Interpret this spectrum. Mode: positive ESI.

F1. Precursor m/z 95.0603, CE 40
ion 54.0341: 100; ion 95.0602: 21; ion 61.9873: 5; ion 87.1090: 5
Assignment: The ion is C5H7N2+. Confidence 0.99. Observed at 7.0 min.
Peak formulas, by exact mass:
- 54.0341 C3H4N+ loss of C2H3N
- 95.0602 precursor

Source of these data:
Organism or sample type: Homo sapiens
MS platform: Thermo Q Exactive Plus Orbitrap
Study design: Metabolomics of myeloid cells isolated from glioblastoma patients, comparing tumor-infiltrating cells with peripheral blood cells. The study examines the creatine pathway in tumor-associated myeloid cells.
Material: peripheral blood myeloid cells
Clinical group: glioblastoma
Sample metadata: chromatography: HILIC; Water''s Xbridge amide (100 x 3mm, 3.5 um); treatment: PBMC
Data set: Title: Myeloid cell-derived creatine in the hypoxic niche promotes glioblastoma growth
